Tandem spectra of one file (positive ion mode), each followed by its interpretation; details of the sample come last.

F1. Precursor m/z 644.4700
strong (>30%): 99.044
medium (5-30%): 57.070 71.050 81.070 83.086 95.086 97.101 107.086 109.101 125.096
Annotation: C35H66NO9+; most likely C35H62O9 as [M+NH4]+. No structure assigned. (p = 0.99). Retention 364 s.
Assigned peaks: 57.070: C4H9+; 71.050: C4H7O+; 81.070: C6H9+; 83.086: C6H11+; 95.086: C7H11+; 97.101: C7H13+; 99.044: C5H7O2+; 107.086: C8H11+; 109.101: C8H13+

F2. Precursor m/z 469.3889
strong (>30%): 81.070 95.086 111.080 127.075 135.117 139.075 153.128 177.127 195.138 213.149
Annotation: Best ion formula, uncertain: C28H53O5+. This ion alone may not settle the call. (p = 0.73). Retention 363 s.
Assigned peaks: 81.070: C6H9+; 95.086: C7H11+; 111.080: C7H11O+; 127.075: C7H11O2+; 135.117: C10H15+; 139.075: C8H11O2+; 153.128: C10H17O+; 177.127: C12H17O+; 195.138: C12H19O2+; 213.149: C12H21O3+

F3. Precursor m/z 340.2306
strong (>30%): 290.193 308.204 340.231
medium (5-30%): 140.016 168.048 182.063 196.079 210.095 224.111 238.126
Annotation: C19H34NO2S+; most likely C19H33NO2S as [M+H]+. No structure assigned. (p = 0.83). Retention 357 s.
Assigned peaks: 140.016: C6H6NOS+; 168.048: C8H10NOS+; 182.063: C9H12NOS+; 196.079: C10H14NOS+; 210.095: C11H16NOS+; 224.111: C12H18NOS+; 238.126: C13H20NOS+; 290.193: C18H28NS+ (CH6O2 lost); 308.204: C18H30NOS+ (CH4O lost); 340.231: precursor

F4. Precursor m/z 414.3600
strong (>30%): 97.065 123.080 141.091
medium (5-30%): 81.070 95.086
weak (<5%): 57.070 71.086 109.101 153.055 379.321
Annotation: C24H48NO4+; most likely C24H44O4 as [M+NH4]+. No structure assigned. (p = 0.98). Retention 358 s.
Assigned peaks: 81.070: C6H9+; 95.086: C7H11+; 97.065: C6H9O+; 109.101: C8H13+; 141.091: C8H13O2+; 153.055: C8H9O3+

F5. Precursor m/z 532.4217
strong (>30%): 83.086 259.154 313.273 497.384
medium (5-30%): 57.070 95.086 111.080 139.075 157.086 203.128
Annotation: Best ion formula, uncertain: C29H58NO7+. Retention 362 s.
Assigned peaks: 57.070: C4H9+; 83.086: C6H11+; 95.086: C7H11+; 111.080: C7H11O+; 139.075: C8H11O2+; 157.086: C8H13O3+; 203.128: C10H19O4+; 259.154: C13H23O5+; 313.273: C19H37O3+; 497.384: C29H53O6+ (H2O + NH3 lost)

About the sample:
Species: Homo sapiens
Mass spectrometer: Q Exactive
Sample metadata: clinical group: healthy; material: feces; method: C18 positive ESI, Q Exactive; extract: ethanol-water (9:1)
Data set: Amerindians UrbanizationGradient
Repository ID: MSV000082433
